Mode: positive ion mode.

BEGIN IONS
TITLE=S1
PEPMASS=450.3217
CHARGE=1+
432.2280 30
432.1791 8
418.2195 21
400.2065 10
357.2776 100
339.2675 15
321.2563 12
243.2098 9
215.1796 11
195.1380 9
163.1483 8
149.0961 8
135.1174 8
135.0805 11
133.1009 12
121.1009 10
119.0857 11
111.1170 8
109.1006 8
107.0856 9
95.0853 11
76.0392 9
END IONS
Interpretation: The ion is C26H44NO5+. Estimated probability 0.96. tR 8.0 min.
Peak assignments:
- 357.2776 = C24H37O2+ (C2H7NO3 lost)
- 339.2675 = C24H35O+
- 321.2563 = C24H33+
- 243.2098 = C18H27+
- 215.1796 = C16H23+
- 195.1380 = C12H19O2+
- 163.1483 = C12H19+
- 149.0961 = C10H13O+
- 135.0805 = C9H11O+
- 133.1009 = C10H13+
- 121.1009 = C9H13+
- 119.0857 = C9H11+
- 111.1170 = C8H15+
- 109.1006 = C8H13+
- 107.0856 = C8H11+
- 95.0853 = C7H11+
- 76.0392 = C2H6NO2+

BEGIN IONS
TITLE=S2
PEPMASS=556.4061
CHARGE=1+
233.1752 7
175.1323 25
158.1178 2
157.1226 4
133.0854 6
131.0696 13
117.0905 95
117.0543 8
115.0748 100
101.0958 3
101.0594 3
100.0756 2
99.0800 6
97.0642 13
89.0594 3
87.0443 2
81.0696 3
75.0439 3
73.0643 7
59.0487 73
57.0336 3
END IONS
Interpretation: C27H58NO10+; most likely C27H54O10 as [M+NH4]+. No structure assigned. Class: Organooxygen compounds. Estimated probability 0.93. tR 8.0 min.
Peak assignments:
- 175.1323 = C9H19O3+
- 133.0854 = C6H13O3+
- 131.0696 = C6H11O3+
- 117.0905 = C6H13O2+
- 117.0543 = C5H9O3+
- 115.0748 = C6H11O2+
- 99.0800 = C6H11O+
- 97.0642 = C6H9O+
- 73.0643 = C4H9O+
- 59.0487 = C3H7O+
Chance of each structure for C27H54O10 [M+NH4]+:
- CC(O)COC(C)COC(C)COC(C)COC(C)COC(C)COC(C)COC(C)COCC1CO1 (in silico) 11%
- CC(CO)OCC(C)OCC(C)OCC(C)OCC(C)OCC(C)OCC(C)OCC(C)OCC1CO1 (in silico) 3%
- none of these 86%

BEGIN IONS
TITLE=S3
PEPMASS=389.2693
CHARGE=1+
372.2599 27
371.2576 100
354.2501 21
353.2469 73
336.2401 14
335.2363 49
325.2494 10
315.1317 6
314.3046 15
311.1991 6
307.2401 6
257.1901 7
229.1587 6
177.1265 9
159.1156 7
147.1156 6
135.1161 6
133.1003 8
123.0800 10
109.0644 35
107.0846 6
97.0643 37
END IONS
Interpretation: The ion is C24H37O4+. Class: Steroids and steroid derivatives. Estimated probability 1.00. tR 8.2 min.
Peak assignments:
- 371.2576 = C24H35O3+ (H2O lost)
- 353.2469 = C24H33O2+ (2 H2O lost)
- 335.2363 = C24H31O+ (3 H2O lost)
- 311.1991 = C21H27O2+ (C3H10O2 lost)
- 307.2401 = C23H31+ (CH6O4 lost)
- 229.1587 = C16H21O+
- 177.1265 = C12H17O+
- 159.1156 = C12H15+
- 147.1156 = C11H15+
- 135.1161 = C10H15+
- 133.1003 = C10H13+
- 123.0800 = C8H11O+
- 109.0644 = C7H9O+
- 107.0846 = C8H11+
- 97.0643 = C6H9O+

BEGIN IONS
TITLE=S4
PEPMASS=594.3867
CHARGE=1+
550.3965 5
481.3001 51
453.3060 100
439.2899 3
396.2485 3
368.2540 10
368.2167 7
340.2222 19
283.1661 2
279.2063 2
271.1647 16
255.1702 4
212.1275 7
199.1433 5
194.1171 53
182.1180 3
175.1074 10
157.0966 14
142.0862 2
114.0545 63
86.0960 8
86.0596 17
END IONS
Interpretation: C30H52N5O7+; most likely C30H51N5O7 as [M+H]+. No structure assigned. Estimated probability 0.97. tR 8.3 min.
Peak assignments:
- 481.3001 = C24H41N4O6+
- 453.3060 = C23H41N4O5+
- 368.2167 = C18H30N3O5+
- 340.2222 = C17H30N3O4+
- 271.1647 = C13H23N2O4+
- 255.1702 = C13H23N2O3+
- 212.1275 = C11H18NO3+
- 199.1433 = C10H19N2O2+
- 194.1171 = C11H16NO2+
- 175.1074 = C7H15N2O3+
- 157.0966 = C7H13N2O2+
- 114.0545 = C5H8NO2+
- 86.0960 = C5H12N+
- 86.0596 = C4H8NO+
Chance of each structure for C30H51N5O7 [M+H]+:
- Destruxin B, CCC(C)C1N=C(O)C2CCCN2C(=O)C(CC(C)C)OC(=O)CCN=C(O)C(C)N(C)C(=O)C(C(C)C)N(C)C1=O 30%
- Bursaphelocide-B, CCC(C)C1N=C(O)C2CCCN2C(=O)C(C(C)CC)OC(=O)CCN=C(O)C(C)N(C)C(=O)C(C(C)C)N(C)C1=O 5%
- CCC(C)C1OC(=O)CCNC(=O)C(C)N(C)C(=O)C(C(C)C)N(C)C(=O)C(CC(C)C)NC(=O)C2CCCN2C1=O 3%
- none of these 62%

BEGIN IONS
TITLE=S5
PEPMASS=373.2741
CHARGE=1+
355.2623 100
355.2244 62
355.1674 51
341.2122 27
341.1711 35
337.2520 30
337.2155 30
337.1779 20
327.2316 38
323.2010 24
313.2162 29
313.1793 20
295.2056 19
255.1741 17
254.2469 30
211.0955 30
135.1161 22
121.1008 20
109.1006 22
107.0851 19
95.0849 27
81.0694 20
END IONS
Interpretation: The ion is C24H37O3+. Estimated probability 0.99. tR 8.4 min.
Peak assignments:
- 355.2623 = C24H35O2+ (H2O lost)
- 337.2520 = C24H33O+ (2 H2O lost)
- 327.2316 = C22H31O2+ (C2H6O lost)
- 255.1741 = C18H23O+
- 135.1161 = C10H15+
- 121.1008 = C9H13+
- 109.1006 = C8H13+
- 107.0851 = C8H11+
- 95.0849 = C7H11+
- 81.0694 = C6H9+

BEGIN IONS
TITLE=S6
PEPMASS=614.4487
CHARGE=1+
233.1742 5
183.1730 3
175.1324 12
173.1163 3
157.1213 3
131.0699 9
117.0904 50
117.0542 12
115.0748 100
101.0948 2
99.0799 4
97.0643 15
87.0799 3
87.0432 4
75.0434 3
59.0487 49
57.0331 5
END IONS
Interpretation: C30H64NO11+; most likely C30H60O11 as [M+NH4]+. No structure assigned. Class: Organooxygen compounds. Estimated probability 0.94. tR 8.5 min.
Peak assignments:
- 233.1742 = C12H25O4+
- 175.1324 = C9H19O3+
- 131.0699 = C6H11O3+
- 117.0904 = C6H13O2+
- 117.0542 = C5H9O3+
- 115.0748 = C6H11O2+
- 99.0799 = C6H11O+
- 97.0643 = C6H9O+
- 59.0487 = C3H7O+
- 57.0331 = C3H5O+
Chance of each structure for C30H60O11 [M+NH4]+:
- CC(O)COC(C)COC(C)COC(C)COC(C)COC(C)COC(C)COC(C)COC(C)COCC1CO1 (in silico) 13%
- none of these 87%

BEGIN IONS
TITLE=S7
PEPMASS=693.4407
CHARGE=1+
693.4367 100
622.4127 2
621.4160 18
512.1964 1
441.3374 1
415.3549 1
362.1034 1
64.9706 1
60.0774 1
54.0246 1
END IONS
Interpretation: C33H66NaO13+; most likely C33H66O13 as [M+Na]+. No structure assigned. This ion alone may not settle the call. Estimated probability 0.91. tR 8.7 min.
Peak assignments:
- 693.4367 = C33H66NaO13+ (precursor)
- 621.4160 = C30H62NaO11+ (C3H4O2 lost)

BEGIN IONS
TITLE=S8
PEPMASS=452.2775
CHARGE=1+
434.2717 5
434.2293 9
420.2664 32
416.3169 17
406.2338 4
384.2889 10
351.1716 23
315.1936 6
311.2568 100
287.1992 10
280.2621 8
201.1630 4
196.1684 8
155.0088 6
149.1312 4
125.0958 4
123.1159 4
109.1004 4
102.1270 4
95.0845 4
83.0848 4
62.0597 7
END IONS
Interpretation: Lipid: LPE 16:1 (C21H42NO7P, [M+H]+). tR 8.8 min.
Peak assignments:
- 315.1936 = C20H27O3+
- 311.2568 = C19H35O3+
- 287.1992 = C19H27O2+
- 280.2621 = C18H34NO+
- 196.1684 = C12H22NO+
- 155.0088 = C3H8O5P+
- 62.0597 = C2H8NO+

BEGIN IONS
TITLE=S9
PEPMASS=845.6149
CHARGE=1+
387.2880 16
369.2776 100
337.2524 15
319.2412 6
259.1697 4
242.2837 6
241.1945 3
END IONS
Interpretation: The ion is C50H85O10+. Class: Steroids and steroid derivatives. Estimated probability 1.00. tR 8.8 min.
Peak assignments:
- 387.2880 = C25H39O3+
- 369.2776 = C25H37O2+
- 319.2412 = C24H31+
Chance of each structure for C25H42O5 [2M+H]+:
- Cholic Acid, Methyl Ester, COC(=O)CCC(C)C1CCC2C3C(O)CC4CC(O)CCC4(C)C3CC(O)C12C 30%
- none of these 70%

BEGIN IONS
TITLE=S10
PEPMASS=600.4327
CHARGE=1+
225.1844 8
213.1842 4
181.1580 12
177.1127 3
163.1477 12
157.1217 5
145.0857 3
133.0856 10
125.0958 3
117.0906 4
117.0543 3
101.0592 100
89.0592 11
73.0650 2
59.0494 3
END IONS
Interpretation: C29H62NO11+; most likely C29H58O11 as [M+NH4]+. No structure assigned. Estimated probability 0.98. tR 8.9 min.
Peak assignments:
- 225.1844 = C14H25O2+
- 181.1580 = C12H21O+
- 163.1477 = C12H19+
- 157.1217 = C9H17O2+
- 133.0856 = C6H13O3+
- 101.0592 = C5H9O2+
- 89.0592 = C4H9O2+
Chance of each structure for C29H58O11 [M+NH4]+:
- COC(=O)CCCCCCCCCCCOCCOCCOCCOCCOCCOCCOCCOCCO (in silico) 13%
- none of these 87%

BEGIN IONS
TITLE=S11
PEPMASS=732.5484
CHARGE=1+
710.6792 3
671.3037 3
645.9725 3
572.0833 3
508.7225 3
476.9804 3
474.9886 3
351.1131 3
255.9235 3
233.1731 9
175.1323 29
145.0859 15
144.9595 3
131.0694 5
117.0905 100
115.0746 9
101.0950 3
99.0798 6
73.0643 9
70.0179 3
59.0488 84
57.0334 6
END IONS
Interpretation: C36H74O13, seen as [M+NH4]+; assigned to PPG (12), CC(O)COC(C)COC(C)COC(C)COC(C)COC(C)COC(C)COC(C)COC(C)COC(C)COC(C)COC(C)CO. Class: Organooxygen compounds. Estimated probability 0.92. tR 9.0 min.
Peak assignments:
- 233.1731 = C12H25O4+
- 175.1323 = C9H19O3+
- 145.0859 = C7H13O3+
- 131.0694 = C6H11O3+
- 117.0905 = C6H13O2+
- 115.0746 = C6H11O2+
- 99.0798 = C6H11O+
- 73.0643 = C4H9O+
- 59.0488 = C3H7O+
- 57.0334 = C3H5O+
Chance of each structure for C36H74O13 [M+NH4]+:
- PPG (12), CC(O)COC(C)COC(C)COC(C)COC(C)COC(C)COC(C)COC(C)COC(C)COC(C)COC(C)COC(C)CO 92%
- none of these 8%

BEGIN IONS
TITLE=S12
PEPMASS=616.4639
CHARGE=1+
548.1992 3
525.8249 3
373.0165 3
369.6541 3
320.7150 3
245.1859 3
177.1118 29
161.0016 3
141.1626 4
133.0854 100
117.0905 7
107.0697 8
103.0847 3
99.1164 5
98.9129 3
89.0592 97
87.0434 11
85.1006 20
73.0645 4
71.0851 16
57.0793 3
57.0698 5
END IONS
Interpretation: C30H66NO11+; most likely C30H62O11 as [M+NH4]+. No structure assigned. Class: Organooxygen compounds. Estimated probability 0.96. tR 9.4 min.
Peak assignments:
- 177.1118 = C8H17O4+
- 133.0854 = C6H13O3+
- 117.0905 = C6H13O2+
- 107.0697 = C4H11O3+
- 99.1164 = C7H15+
- 89.0592 = C4H9O2+
- 87.0434 = C4H7O2+
- 85.1006 = C6H13+
- 73.0645 = C4H9O+
- 71.0851 = C5H11+
- 57.0698 = C4H9+
Chance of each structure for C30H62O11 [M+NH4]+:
- CCCCCCCCCCOCCOCCOCCOCCOCCOCCOCCOCCOCCOCCO 46%
- none of these 54%

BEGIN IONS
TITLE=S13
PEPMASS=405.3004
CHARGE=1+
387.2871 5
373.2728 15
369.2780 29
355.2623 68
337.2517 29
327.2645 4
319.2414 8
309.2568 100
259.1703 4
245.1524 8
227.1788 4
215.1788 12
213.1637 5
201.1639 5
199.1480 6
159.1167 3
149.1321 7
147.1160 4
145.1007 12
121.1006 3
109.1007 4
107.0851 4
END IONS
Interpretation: [M+H]+ of methyl (3alpha)-3-hydroxy-12-oxocholan-24-oate (C25H40O4); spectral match. COC(=O)CCC(C)C1CCC2C3CCC4CC(O)CCC4(C)C3CC(=O)C12C Isomers are not excluded. tR 9.5 min.
Peak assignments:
- 387.2871 = C25H39O3+ (H2O lost)
- 373.2728 = C24H37O3+ (CH4O lost)
- 369.2780 = C25H37O2+ (2 H2O lost)
- 355.2623 = C24H35O2+ (CH6O2 lost)
- 337.2517 = C24H33O+ (CH8O3 lost)
- 319.2414 = C24H31+ (CH10O4 lost)
- 309.2568 = C23H33+ (C2H8O4 lost)
- 245.1524 = C16H21O2+
- 227.1788 = C17H23+
- 215.1788 = C16H23+
- 213.1637 = C16H21+
- 201.1639 = C15H21+
- 199.1480 = C15H19+
- 159.1167 = C12H15+
- 149.1321 = C11H17+
- 147.1160 = C11H15+
- 145.1007 = C11H13+
- 121.1006 = C9H13+
- 109.1007 = C8H13+
- 107.0851 = C8H11+

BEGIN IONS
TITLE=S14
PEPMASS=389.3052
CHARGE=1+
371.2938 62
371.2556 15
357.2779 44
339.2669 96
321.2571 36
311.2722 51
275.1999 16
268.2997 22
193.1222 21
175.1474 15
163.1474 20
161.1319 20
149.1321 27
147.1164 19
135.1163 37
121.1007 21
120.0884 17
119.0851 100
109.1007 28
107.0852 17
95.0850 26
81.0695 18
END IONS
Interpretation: The ion is C25H41O3+. Class: Steroids and steroid derivatives. Estimated probability 1.00. tR 9.8 min.
Peak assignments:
- 371.2938 = C25H39O2+ (H2O lost)
- 357.2779 = C24H37O2+ (CH4O lost)
- 339.2669 = C24H35O+ (CH6O2 lost)
- 321.2571 = C24H33+ (CH8O3 lost)
- 311.2722 = C23H35+ (C2H6O3 lost)
- 275.1999 = C18H27O2+
- 193.1222 = C12H17O2+
- 175.1474 = C13H19+
- 163.1474 = C12H19+
- 161.1319 = C12H17+
- 149.1321 = C11H17+
- 147.1164 = C11H15+
- 135.1163 = C10H15+
- 121.1007 = C9H13+
- 119.0851 = C9H11+
- 109.1007 = C8H13+
- 107.0852 = C8H11+
- 95.0850 = C7H11+
- 81.0695 = C6H9+

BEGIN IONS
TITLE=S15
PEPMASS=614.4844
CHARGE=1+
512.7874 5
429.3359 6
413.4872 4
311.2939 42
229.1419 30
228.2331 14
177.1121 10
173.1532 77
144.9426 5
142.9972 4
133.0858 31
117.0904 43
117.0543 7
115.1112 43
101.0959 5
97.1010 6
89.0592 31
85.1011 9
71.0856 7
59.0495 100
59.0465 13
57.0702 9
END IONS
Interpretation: C31H68NO10+; most likely C31H64O10 as [M+NH4]+. No structure assigned. Class: Organooxygen compounds. Estimated probability 0.94. tR 10.1 min.
Peak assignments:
- 311.2939 = C20H39O2+
- 229.1419 = C12H21O4+
- 177.1121 = C8H17O4+
- 173.1532 = C10H21O2+
- 142.9972 = C5H3O5+
- 133.0858 = C6H13O3+
- 117.0904 = C6H13O2+
- 117.0543 = C5H9O3+
- 115.1112 = C7H15O+
- 101.0959 = C6H13O+
- 97.1010 = C7H13+
- 89.0592 = C4H9O2+
- 85.1011 = C6H13+
- 71.0856 = C5H11+
- 59.0495 = C3H7O+
- 57.0702 = C4H9+

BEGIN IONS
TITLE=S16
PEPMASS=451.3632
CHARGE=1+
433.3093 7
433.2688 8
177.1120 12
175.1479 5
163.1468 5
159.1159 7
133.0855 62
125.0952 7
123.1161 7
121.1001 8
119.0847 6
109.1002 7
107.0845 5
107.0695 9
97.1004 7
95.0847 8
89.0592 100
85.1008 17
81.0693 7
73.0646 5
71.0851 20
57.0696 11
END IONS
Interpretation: C24H51O7+; most likely C24H50O7 as [M+H]+. No structure assigned. Class: Organooxygen compounds. Estimated probability 0.92. tR 10.2 min.
Peak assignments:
- 175.1479 = C13H19+
- 163.1468 = C12H19+
- 159.1159 = C12H15+
- 125.0952 = C8H13O+
- 123.1161 = C9H15+
- 121.1001 = C9H13+
- 119.0847 = C9H11+
- 109.1002 = C8H13+
- 107.0845 = C8H11+
- 107.0695 = C4H11O3+
- 97.1004 = C7H13+
- 95.0847 = C7H11+
- 85.1008 = C6H13+
- 81.0693 = C6H9+
- 73.0646 = C4H9O+
- 71.0851 = C5H11+
- 57.0696 = C4H9+
Chance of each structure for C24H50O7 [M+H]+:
- Hexaethylene glycol monododecyl ether, CCCCCCCCCCCCOCCOCCOCCOCCOCCOCCO 30%
- none of these 70%

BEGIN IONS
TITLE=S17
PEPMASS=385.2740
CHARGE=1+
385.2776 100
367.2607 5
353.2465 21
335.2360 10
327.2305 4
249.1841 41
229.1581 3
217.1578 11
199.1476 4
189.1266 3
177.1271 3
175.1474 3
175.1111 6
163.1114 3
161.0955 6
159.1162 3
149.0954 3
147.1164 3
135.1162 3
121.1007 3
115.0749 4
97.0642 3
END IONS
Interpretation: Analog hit: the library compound | CC(CCC(=O)O)C1CCC2C3=CC=C4CC(=O)CCC4(C)C3CCC21C | [M+H]+ | delta +14.0157 | +CH2. That gives C25H36O3 ([M+H]+). Probably one more CH2 (methylated form or homolog); the site is not known. The link is tentative. tR 10.4 min.
Peak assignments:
- 367.2607 = C25H35O2+ (H2O lost)
- 353.2465 = C24H33O2+ (CH4O lost)
- 335.2360 = C24H31O+ (CH6O2 lost)
- 327.2305 = C22H31O2+ (C3H6O lost)
- 249.1841 = C16H25O2+
- 229.1581 = C16H21O+
- 217.1578 = C15H21O+
- 199.1476 = C15H19+
- 189.1266 = C13H17O+
- 177.1271 = C12H17O+
- 175.1474 = C13H19+
- 175.1111 = C12H15O+
- 163.1114 = C11H15O+
- 161.0955 = C11H13O+
- 159.1162 = C12H15+
- 149.0954 = C10H13O+
- 147.1164 = C11H15+
- 135.1162 = C10H15+
- 121.1007 = C9H13+
- 97.0642 = C6H9O+

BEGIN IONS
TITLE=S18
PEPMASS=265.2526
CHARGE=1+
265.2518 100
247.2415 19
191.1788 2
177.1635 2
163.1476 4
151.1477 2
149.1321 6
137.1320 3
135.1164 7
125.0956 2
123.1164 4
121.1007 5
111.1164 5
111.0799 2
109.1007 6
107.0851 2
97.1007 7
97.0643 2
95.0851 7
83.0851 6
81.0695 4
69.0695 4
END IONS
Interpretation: The ion is C18H33O+. Class: Fatty Acyls. Estimated probability 1.00. tR 10.6 min.
Peak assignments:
- 265.2518 = C18H33O+ (precursor)
- 247.2415 = C18H31+ (H2O lost)
- 191.1788 = C14H23+ (C4H10O lost)
- 177.1635 = C13H21+ (C5H12O lost)
- 163.1476 = C12H19+
- 151.1477 = C11H19+
- 149.1321 = C11H17+
- 137.1320 = C10H17+
- 135.1164 = C10H15+
- 125.0956 = C8H13O+
- 123.1164 = C9H15+
- 121.1007 = C9H13+
- 111.1164 = C8H15+
- 111.0799 = C7H11O+
- 109.1007 = C8H13+
- 107.0851 = C8H11+
- 97.1007 = C7H13+
- 97.0643 = C6H9O+
- 95.0851 = C7H11+
- 83.0851 = C6H11+
- 81.0695 = C6H9+
- 69.0695 = C5H9+

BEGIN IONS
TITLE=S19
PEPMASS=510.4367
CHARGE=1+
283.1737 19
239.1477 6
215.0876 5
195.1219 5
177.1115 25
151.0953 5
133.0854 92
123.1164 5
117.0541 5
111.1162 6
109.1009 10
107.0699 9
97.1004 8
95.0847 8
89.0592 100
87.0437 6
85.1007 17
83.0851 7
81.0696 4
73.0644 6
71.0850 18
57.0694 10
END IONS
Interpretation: C27H60NO7+; most likely C27H56O7 as [M+NH4]+. No structure assigned. Estimated probability 0.94. tR 10.9 min.
Peak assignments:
- 283.1737 = C12H27O7+
- 239.1477 = C10H23O6+
- 195.1219 = C8H19O5+
- 151.0953 = C6H15O4+
- 123.1164 = C9H15+
- 117.0541 = C5H9O3+
- 111.1162 = C8H15+
- 109.1009 = C8H13+
- 107.0699 = C4H11O3+
- 97.1004 = C7H13+
- 95.0847 = C7H11+
- 87.0437 = C4H7O2+
- 85.1007 = C6H13+
- 83.0851 = C6H11+
- 81.0696 = C6H9+
- 73.0644 = C4H9O+
- 71.0850 = C5H11+
- 57.0694 = C4H9+
Chance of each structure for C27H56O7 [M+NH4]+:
- CCCCCCCCCCCCCCCOCCOCCOCCOCCOCCOCCO 50%
- none of these 50%

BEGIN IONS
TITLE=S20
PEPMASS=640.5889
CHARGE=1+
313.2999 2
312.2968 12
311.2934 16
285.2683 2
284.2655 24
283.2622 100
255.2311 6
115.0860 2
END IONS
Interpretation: Tentative composition C39H78NO5+. tR 12.0 min.
Peak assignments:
- 311.2934 = C20H39O2+
- 283.2622 = C18H35O2+
- 255.2311 = C16H31O2+

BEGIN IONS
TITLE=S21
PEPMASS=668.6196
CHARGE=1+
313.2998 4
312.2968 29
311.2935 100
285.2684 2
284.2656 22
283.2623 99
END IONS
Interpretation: Tentative composition C41H82NO5+. tR 12.7 min.
Peak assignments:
- 311.2935 = C20H39O2+
- 283.2623 = C18H35O2+

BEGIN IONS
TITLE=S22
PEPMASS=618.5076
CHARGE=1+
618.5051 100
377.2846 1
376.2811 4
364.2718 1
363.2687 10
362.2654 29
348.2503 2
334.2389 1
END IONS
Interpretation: C36H69NNaO5+; most likely C36H69NO5 as [M+Na]+. No structure assigned. Class: Carboxylic acids and derivatives. Estimated probability 0.90. tR 12.7 min.
Peak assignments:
- 618.5051 = C36H69NNaO5+ (precursor)
- 376.2811 = C21H39NNaO3+
- 362.2654 = C20H37NNaO3+
- 348.2503 = C19H35NNaO3+
Chance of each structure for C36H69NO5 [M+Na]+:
- 2-(3-hexadecanoyloxyoctadecanoylamino)acetic acid, CCCCCCCCCCCCCCCC(=O)OC(CCCCCCCCCCCCCCC)CC(=O)NCC(=O)O 19%
- none of these 81%

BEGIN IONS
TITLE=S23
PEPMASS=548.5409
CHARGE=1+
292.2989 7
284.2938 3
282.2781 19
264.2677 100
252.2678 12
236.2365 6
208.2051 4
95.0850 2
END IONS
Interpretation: Level 3: Cer 18:1;O2/18:0 | C36H71NO3 | [M+H-H2O]+. Double-bond positions are not determined. tR 12.8 min.
Peak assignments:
- 292.2989 = C20H38N+
- 282.2781 = C18H36NO+
- 264.2677 = C18H34N+
- 252.2678 = C17H34N+
- 236.2365 = C16H30N+
- 208.2051 = C14H26N+

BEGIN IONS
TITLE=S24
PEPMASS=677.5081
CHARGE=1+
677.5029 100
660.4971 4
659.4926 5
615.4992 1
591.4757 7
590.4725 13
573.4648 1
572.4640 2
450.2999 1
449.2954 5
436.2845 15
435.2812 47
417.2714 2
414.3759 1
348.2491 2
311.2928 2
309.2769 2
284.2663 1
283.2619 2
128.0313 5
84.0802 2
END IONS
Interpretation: C37H70N2NaO7+; most likely C37H70N2O7 as [M+Na]+. No structure assigned. Estimated probability 0.97. tR 12.8 min.
Peak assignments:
- 677.5029 = C37H70N2NaO7+ (precursor)
- 659.4926 = C37H68N2NaO6+ (H2O lost)
- 590.4725 = C34H65NNaO5+ (C3H5NO2 lost)
- 435.2812 = C22H40N2NaO5+
- 417.2714 = C22H38N2NaO4+
- 348.2491 = C19H35NNaO3+
- 309.2769 = C20H37O2+
- 128.0313 = C3H7NNaO3+
- 84.0802 = C5H10N+
Chance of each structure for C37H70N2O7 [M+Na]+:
- CC(C)CCCCCCCCCCCC(=O)OC(CCCCCCCCCCCC(C)C)CC(=O)NCC(=O)NC(CO)C(=O)O 48%
- NAGlySer 15:0/17:0, CCCCCCCCCCCCCCC(=O)OC(CCCCCCCC)CCCCCCCC(=O)NCC(=O)NC(CO)C(=O)O 7%
- CCCC(C)CCCCCCCCCC(CC(=O)NCC(=O)NC(CO)C(=O)O)OC(=O)CCCCCCCCCCCC(C)C 5%
- none of these 40%

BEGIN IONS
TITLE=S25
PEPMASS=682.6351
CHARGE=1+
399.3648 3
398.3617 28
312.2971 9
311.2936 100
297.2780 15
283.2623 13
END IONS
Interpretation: Tentative composition C42H84NO5+. Estimated probability 0.64. tR 12.8 min.
Peak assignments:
- 398.3617 = C24H48NO3+
- 311.2936 = C20H39O2+
- 297.2780 = C19H37O2+
- 283.2623 = C18H35O2+

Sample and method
Source given for the study: environmental samples
Mass spectrometer: LTQ Orbitrap Elite
Sample: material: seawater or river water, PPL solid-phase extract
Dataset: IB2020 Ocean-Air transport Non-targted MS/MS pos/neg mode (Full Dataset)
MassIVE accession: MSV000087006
